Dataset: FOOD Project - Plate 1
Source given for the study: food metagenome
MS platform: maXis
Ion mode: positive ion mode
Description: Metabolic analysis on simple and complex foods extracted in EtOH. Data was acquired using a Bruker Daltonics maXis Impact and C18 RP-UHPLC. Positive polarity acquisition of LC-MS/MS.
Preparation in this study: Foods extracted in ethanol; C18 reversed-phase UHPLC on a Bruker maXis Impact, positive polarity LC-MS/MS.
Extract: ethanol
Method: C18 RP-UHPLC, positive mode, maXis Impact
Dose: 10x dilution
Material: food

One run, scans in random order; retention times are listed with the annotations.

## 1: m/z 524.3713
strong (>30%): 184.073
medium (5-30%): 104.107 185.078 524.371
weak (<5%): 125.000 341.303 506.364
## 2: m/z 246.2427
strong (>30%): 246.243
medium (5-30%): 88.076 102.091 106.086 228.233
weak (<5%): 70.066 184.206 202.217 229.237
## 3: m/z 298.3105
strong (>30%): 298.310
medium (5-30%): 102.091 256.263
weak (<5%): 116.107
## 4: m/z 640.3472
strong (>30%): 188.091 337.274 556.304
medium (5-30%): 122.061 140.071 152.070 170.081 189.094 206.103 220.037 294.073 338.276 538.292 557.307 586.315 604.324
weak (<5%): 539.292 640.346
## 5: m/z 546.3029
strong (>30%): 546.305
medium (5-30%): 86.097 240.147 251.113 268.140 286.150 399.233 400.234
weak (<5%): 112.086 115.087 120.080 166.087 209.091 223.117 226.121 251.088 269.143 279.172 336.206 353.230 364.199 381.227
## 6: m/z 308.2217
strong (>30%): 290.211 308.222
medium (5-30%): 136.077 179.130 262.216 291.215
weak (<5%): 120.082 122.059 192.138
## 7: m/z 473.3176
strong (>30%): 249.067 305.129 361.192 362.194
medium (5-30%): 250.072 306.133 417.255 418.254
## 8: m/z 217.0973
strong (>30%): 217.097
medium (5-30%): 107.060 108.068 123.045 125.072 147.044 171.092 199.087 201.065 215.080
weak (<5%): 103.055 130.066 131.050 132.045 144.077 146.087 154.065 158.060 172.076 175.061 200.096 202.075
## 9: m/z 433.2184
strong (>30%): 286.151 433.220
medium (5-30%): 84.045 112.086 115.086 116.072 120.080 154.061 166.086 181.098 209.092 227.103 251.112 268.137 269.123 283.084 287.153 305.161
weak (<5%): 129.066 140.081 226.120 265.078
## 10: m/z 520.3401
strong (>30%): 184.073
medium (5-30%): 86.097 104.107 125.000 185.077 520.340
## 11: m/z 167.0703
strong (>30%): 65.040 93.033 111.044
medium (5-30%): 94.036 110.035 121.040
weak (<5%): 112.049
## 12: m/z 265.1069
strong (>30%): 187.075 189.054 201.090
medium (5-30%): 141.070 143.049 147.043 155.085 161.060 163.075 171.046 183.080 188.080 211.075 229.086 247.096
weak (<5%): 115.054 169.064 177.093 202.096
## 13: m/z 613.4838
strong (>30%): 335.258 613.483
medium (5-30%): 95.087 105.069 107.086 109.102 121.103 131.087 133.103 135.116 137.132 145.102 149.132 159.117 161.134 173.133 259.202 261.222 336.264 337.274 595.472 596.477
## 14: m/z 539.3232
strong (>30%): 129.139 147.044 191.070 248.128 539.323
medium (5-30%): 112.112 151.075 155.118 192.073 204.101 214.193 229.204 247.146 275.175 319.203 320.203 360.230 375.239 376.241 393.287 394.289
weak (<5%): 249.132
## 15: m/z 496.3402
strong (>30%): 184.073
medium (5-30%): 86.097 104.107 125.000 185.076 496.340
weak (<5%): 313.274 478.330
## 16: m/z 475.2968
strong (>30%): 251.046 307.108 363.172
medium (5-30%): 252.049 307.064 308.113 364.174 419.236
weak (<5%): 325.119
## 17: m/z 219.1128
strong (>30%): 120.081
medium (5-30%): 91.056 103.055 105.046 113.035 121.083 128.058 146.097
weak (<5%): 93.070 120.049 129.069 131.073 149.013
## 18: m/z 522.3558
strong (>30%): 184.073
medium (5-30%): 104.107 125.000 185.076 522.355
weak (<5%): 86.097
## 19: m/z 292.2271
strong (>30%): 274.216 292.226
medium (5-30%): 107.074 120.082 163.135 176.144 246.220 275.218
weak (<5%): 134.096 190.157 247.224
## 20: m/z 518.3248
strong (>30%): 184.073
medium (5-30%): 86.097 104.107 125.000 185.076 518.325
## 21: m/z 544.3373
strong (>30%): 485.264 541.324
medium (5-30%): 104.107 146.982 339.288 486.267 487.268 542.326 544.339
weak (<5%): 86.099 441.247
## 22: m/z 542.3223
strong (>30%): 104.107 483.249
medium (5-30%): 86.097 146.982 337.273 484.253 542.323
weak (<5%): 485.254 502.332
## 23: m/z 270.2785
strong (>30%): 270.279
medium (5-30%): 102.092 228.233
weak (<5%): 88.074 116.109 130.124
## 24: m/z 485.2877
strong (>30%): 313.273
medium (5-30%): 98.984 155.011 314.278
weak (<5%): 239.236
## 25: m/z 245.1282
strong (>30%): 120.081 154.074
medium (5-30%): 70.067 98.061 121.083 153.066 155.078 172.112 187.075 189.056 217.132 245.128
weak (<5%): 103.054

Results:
1 (524.3713): Lipid: LPC 18:0 (C26H54NO7P, [M+H]+). The spectrum gives chain length, not branching or attachment site. Retention time: 7.28 min.
Peak assignments: 524.371: C26H55NO7P+ precursor | 184.073: C5H15NO4P+ | 125.000: C2H6O4P+ | 104.107: C5H14NO+
2 (246.2427): Composition C14H32NO2+; not identified further. Retention time: 4.70 min.
Peak assignments: 246.243: C14H32NO2+ precursor | 228.233: C14H30NO+ | 202.217: C12H28NO+ | 184.206: C12H26N+
3 (298.3105): C19H40NO+; most likely C19H39NO as [M+H]+. No structure assigned. Retention time: 8.90 min.
Peak assignments: 298.310: C19H40NO+ precursor | 256.263: C16H34NO+ | 116.107: C6H14NO+ | 102.091: C5H12NO+
4 (640.3472): C29H55NO12P+; most likely C29H54NO12P as [M+H]+. No structure assigned. Class: Glycerophospholipids. Retention time: 6.27 min.
Ranked candidates for C29H54NO12P [M+H]+: 44% CCCCCC=CCC=CCCCCCCCC(=O)OCC(O)COP(=O)(O)OCCNCC1(O)OCC(O)C(O)C1O | 27% CCCCCC=CCC=CCCCCCCCC(=O)OC(CO)COP(=O)(O)OCCNCC1(O)OCC(O)C(O)C1O | 6% Hexosyl LPE 18:2, CCCCCC=CCC=CCCCCCCCC(=O)OC(CO)COP(=O)(O)OCCNC1OC(CO)C(O)C(O)C1O | 23% none of these
Peak assignments: 640.346: C29H55NO12P+ precursor | 604.324: C29H51NO10P+ | 586.315: C29H49NO9P+ | 556.304: C28H47NO8P+ | 538.292: C28H45NO7P+ | 337.274: C21H37O3+ | 294.073: C10H17NO7P+ | 220.037: C7H11NO5P+ | 206.103: C8H16NO5+ | 188.091: C8H14NO4+ | 170.081: C8H12NO3+ | 152.070: C8H10NO2+ | 140.071: C7H10NO2+ | 122.061: C7H8NO+
5 (546.3029): C26H40N7O6+; most likely C26H39N7O6 as [M+H]+. No structure assigned. Retention time: 3.54 min.
Ranked candidates for C26H39N7O6 [M+H]+: 9% CC(C)CC(NC(=O)C(CCCNC(=N)N)NC(=O)C1CCC(=O)N1)C(=O)NC(Cc1ccccc1)C(=O)O (in silico) | 8% CCC(C)C(NC(=O)C(CCCNC(=N)N)NC(=O)C1CCC(=O)N1)C(=O)NC(Cc1ccccc1)C(=O)O (in silico) | 83% none of these
Peak assignments: 546.305: C26H40N7O6+ precursor | 364.199: C17H26N5O4+ | 353.230: C16H29N6O3+ | 279.172: C15H23N2O3+ | 268.140: C11H18N5O3+ | 251.113: C9H13N7O2+• | 251.088: C9H11N6O3+ | 240.147: C10H18N5O2+ | 223.117: C9H19O6+ | 209.091: C8H11N5O2+• | 166.087: C9H12NO2+ | 120.080: C8H10N+ | 115.087: C5H11N2O+ | 86.097: C5H12N+
6 (308.2217): C18H30NO3+; most likely C18H29NO3 as [M+H]+. No structure assigned. Retention time: 4.36 min.
Peak assignments: 308.222: C18H30NO3+ precursor | 290.211: C18H28NO2+ | 262.216: C17H28NO+ | 192.138: C12H18NO+ | 179.130: C11H17NO+• | 136.077: C8H10NO+ | 122.059: C7H8NO+
7 (473.3176): C29H46O3P+; most likely C29H45O3P as [M+H]+. No structure assigned. Retention time: 9.43 min.
Ranked candidates for C29H45O3P [M+H]+: 25% CC(C)(C)c1ccc(OP(C)(=O)Oc2ccc(C(C)(C)C)cc2C(C)(C)C)c(C(C)(C)C)c1 | 14% bis(2,4-ditert-butylphenyl) methyl phosphite, COP(Oc1ccc(C(C)(C)C)cc1C(C)(C)C)Oc1ccc(C(C)(C)C)cc1C(C)(C)C | 11% Cc1cc(C(C)(C)C)c(OP(O)Oc2ccc(C(C)(C)C)cc2C(C)(C)C)c(C(C)(C)C)c1 | 50% none of these
Peak assignments: 417.255: C25H38O3P+ | 361.192: C21H30O3P+ | 305.129: C17H22O3P+ | 249.067: C13H14O3P+
8 (217.0973): C12H13N2O2+; most likely C12H12N2O2 as [M+H]+. No structure assigned. Retention time: 3.37 min.
Ranked candidates for C12H12N2O2 [M+H]+: 8% Cc1cncc(Cc2ccc(O)c(O)c2)n1 (in silico) | 6% Cc1cnc(Cc2ccc(O)c(O)c2)cn1 (in silico) | 86% none of these
Peak assignments: 217.097: C12H13N2O2+ precursor | 201.065: C11H9N2O2+ | 200.096: C12H12N2O+• | 199.087: C12H11N2O+ | 172.076: C11H10NO+ | 171.092: C11H11N2+ | 158.060: C10H8NO+ | 154.065: C11H8N+ | 147.044: C9H7O2+ | 132.045: C8H6NO+ | 131.050: C9H7O+ | 130.066: C9H8N+ | 125.072: C6H9N2O+ | 123.045: C7H7O2+ | 108.068: C6H8N2+• | 107.060: C6H7N2+ | 103.055: C8H7+
9 (433.2184): C20H29N6O5+; most likely C20H28N6O5 as [M+H]+. No structure assigned. Retention time: 2.89 min.
Ranked candidates: 14% N=C(N)NCCCC(NC(=O)C1CCC(=O)N1)C(=O)NC(Cc1ccccc1)C(=O)O as [M+H]+ (in silico) | 4% Glu-Arg-Phe, NC(N)=NCCCC(NC(=O)C(N)CCC(=O)O)C(=O)NC(Cc1ccccc1)C(=O)O as [M+H-H2O]+ | 82% none of these
Peak assignments: 433.220: C20H29N6O5+ precursor | 305.161: C15H21N4O3+ | 286.151: C11H20N5O4+ | 283.084: C16H13NO4+• | 227.103: C10H15N2O4+ | 209.092: C10H13N2O3+ | 181.098: C9H13N2O2+ | 166.086: C9H12NO2+ | 154.061: C6H8N3O2+ | 129.066: C5H9N2O2+ | 120.080: C8H10N+ | 115.086: C5H11N2O+ | 84.045: C4H6NO+
10 (520.3401): Lipid: LPC 18:2 (C26H50NO7P, [M+H]+). Retention time: 6.49 min.
Peak assignments: 520.340: C26H51NO7P+ precursor | 184.073: C5H15NO4P+ | 125.000: C2H6O4P+ | 104.107: C5H14NO+ | 86.097: C5H12N+
11 (167.0703): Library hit: 3-Ethoxy-4-hydroxybenzaldehyde; C9H10O3; [M+H]+; CCOc1cc(C=O)ccc1O. Retention time: 3.69 min.
Peak assignments: 111.044: C6H7O2+ | 93.033: C6H5O+
12 (265.1069): C14H17O5+; most likely C14H16O5 as [M+H]+. No structure assigned. Retention time: 3.43 min.
Ranked candidates for C14H16O5 [M+H]+: 38% Aspergimarin F, CC(=O)CCCC1Cc2ccc(O)c(O)c2C(=O)O1 | 14% 4-(3,4-dihydroxyphenyl)-5-(3-oxobutyl)oxolan-2-one, CC(=O)CCC1OC(=O)CC1c1ccc(O)c(O)c1 | 6% Penicillisocoumarin A, CC(=O)CCCC1Cc2c(O)ccc(O)c2C(=O)O1 | 4% 5-[1-(3,4-dihydroxyphenyl)-3-oxobutyl]oxolan-2-one, CC(=O)CC(c1ccc(O)c(O)c1)C1CCC(=O)O1 | 38% none of these
Peak assignments: 247.096: C14H15O4+ | 229.086: C14H13O3+ | 211.075: C14H11O2+ | 189.054: C11H9O3+ | 187.075: C12H11O2+ | 183.080: C13H11O+ | 169.064: C12H9O+ | 163.075: C10H11O2+ | 161.060: C10H9O2+ | 155.085: C12H11+ | 147.043: C9H7O2+ | 143.049: C10H7O+ | 141.070: C11H9+ | 115.054: C9H7+
13 (613.4838): C39H65O5+; most likely C39H64O5 as [M+H]+. No structure assigned. Class: Glycerolipids. Retention time: 9.24 min.
Peak assignments: 613.483: C39H65O5+ precursor | 595.472: C39H63O4+ | 337.274: C21H37O3+ | 335.258: C21H35O3+ | 261.222: C18H29O+ | 173.133: C13H17+ | 159.117: C12H15+ | 149.132: C11H17+ | 145.102: C11H13+ | 137.132: C10H17+ | 109.102: C8H13+ | 107.086: C8H11+
14 (539.3232): C30H43N4O5+; most likely C30H42N4O5 as [M+H]+. No structure assigned. Retention time: 3.30 min.
Ranked candidates for C30H42N4O5 [M+H]+: 13% COc1ccc(C=CC(=O)N2CCCCNCCCNC(c3ccc(O)cc3)CC(=O)NCCC2)cc1OC (in silico) | 87% none of these
Peak assignments: 539.323: C30H43N4O5+ precursor | 393.287: C21H37N4O3+ | 375.239: C20H31N4O3+ | 360.230: C20H30N3O3+ | 320.203: C22H26NO+ | 319.203: C18H27N2O3+ | 275.175: C16H23N2O2+ | 248.128: C14H18NO3+ | 204.101: C12H14NO2+ | 191.070: C11H11O3+ | 155.118: C8H15N2O+ | 151.075: C9H11O2+ | 147.044: C9H7O2+ | 129.139: C7H17N2+ | 112.112: C7H14N+
15 (496.3402): Lipid: LPC 16:0 (C24H50NO7P, [M+H]+). Retention time: 6.65 min.
Peak assignments: 496.340: C24H51NO7P+ precursor | 478.330: C24H49NO6P+ | 313.274: C19H37O3+ | 184.073: C5H15NO4P+ | 125.000: C2H6O4P+ | 104.107: C5H14NO+ | 86.097: C5H12N+
16 (475.2968): C28H44O4P+; most likely C28H43O4P as [M+H]+. No structure assigned. Class: Organic phosphoric acids and derivatives. Retention time: 8.17 min.
Ranked candidates for C28H43O4P [M+H]+: 30% bis(2,4-ditert-butylphenyl) hydrogen phosphate, CC(C)(C)c1ccc(OP(=O)(O)Oc2ccc(C(C)(C)C)cc2C(C)(C)C)c(C(C)(C)C)c1 | 7% bis(2,6-ditert-butylphenyl) hydrogen phosphate, CC(C)(C)c1cccc(C(C)(C)C)c1OP(=O)(O)Oc1c(C(C)(C)C)cccc1C(C)(C)C | 4% CC(C)(C)CC(C)(C)c1ccc(OP(=O)(O)Oc2ccc(C(C)(C)CC(C)(C)C)cc2)cc1 | 3% bis(3,5-ditert-butylphenyl) hydrogen phosphate, CC(C)(C)c1cc(OP(=O)(O)Oc2cc(C(C)(C)C)cc(C(C)(C)C)c2)cc(C(C)(C)C)c1 | 56% none of these
Peak assignments: 419.236: C24H36O4P+ | 363.172: C20H28O4P+ | 307.108: C16H20O4P+ | 251.046: C12H12O4P+
17 (219.1128): C12H15N2O2+; most likely C12H14N2O2 as [M+H]+. No structure assigned. Retention time: 2.99 min.
Ranked candidates for C12H14N2O2 [M+H]+: 45% Cyclo(L-Phe-Ala), CC1NC(=O)C(Cc2ccccc2)NC1=O | 55% none of these
Peak assignments: 146.097: C10H12N+ | 120.081: C8H10N+ | 113.035: C4H5N2O2+ | 105.046: C6H5N2+ | 103.055: C8H7+ | 93.070: C7H9+
18 (522.3558): Lipid: LPC 18:1 (C26H52NO7P, [M+H]+). Retention time: 6.84 min.
Peak assignments: 522.355: C26H53NO7P+ precursor | 184.073: C5H15NO4P+ | 125.000: C2H6O4P+ | 104.107: C5H14NO+ | 86.097: C5H12N+
19 (292.2271): C18H30NO2+; most likely C18H29NO2 as [M+H]+. No structure assigned. Retention time: 4.40 min.
Peak assignments: 292.226: C18H30NO2+ precursor | 274.216: C18H28NO+ | 176.144: C12H18N+ | 163.135: C11H17N+• | 134.096: C9H12N+ | 107.074: C7H9N+•
20 (518.3248): LPC 18:3, C26H48NO7P, [M+H]+; lysophosphatidylcholine by its class-specific fragments. Retention time: 6.16 min.
Peak assignments: 518.325: C26H49NO7P+ precursor | 184.073: C5H15NO4P+ | 125.000: C2H6O4P+ | 104.107: C5H14NO+ | 86.097: C5H12N+
21 (544.3373): C26H52NNaO7P+; most likely C26H52NO7P as [M+Na]+. No structure assigned. Retention time: 6.85 min.
Peak assignments: 544.339: C26H52NNaO7P+ precursor | 485.264: C23H43NaO7P+ | 339.288: C19H40NaO3+ | 146.982: C2H5NaO4P+ | 104.107: C5H14NO+
22 (542.3223): C26H50NNaO7P+; most likely C26H50NO7P as [M+Na]+. No structure assigned. Retention time: 6.46 min.
Peak assignments: 502.332: C26H49NO6P+ | 483.249: C23H41NaO7P+ | 146.982: C2H5NaO4P+ | 104.107: C5H14NO+ | 86.097: C5H12N+
23 (270.2785): C17H36NO+; most likely C17H35NO as [M+H]+. No structure assigned. Retention time: 8.19 min.
Ranked candidates for C17H35NO [M+H]+: 7% N-propyltetradecanamide, CCCCCCCCCCCCCC(=O)NCCC | 4% N,N-dimethylpentadecanamide, CCCCCCCCCCCCCCC(=O)N(C)C | 89% none of these
Peak assignments: 270.279: C17H36NO+ precursor | 228.233: C14H30NO+ | 130.124: C7H16NO+ | 102.092: C5H12NO+
24 (485.2877): LPG 16:0, C22H45O9P, [M+H]+ (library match). Retention time: 6.91 min.
Peak assignments: 313.273: C19H37O3+ | 239.236: C16H31O+ | 155.011: C3H8O5P+
25 (245.1282): Composition C14H17N2O2+; not identified further. Class: Carboxylic acids and derivatives. Retention time: 3.42 min.
Peak assignments: 245.128: C14H17N2O2+ precursor | 187.075: C12H11O2+ | 172.112: C12H14N+ | 154.074: C7H10N2O2+• | 153.066: C7H9N2O2+ | 120.081: C8H10N+ | 103.054: C8H7+
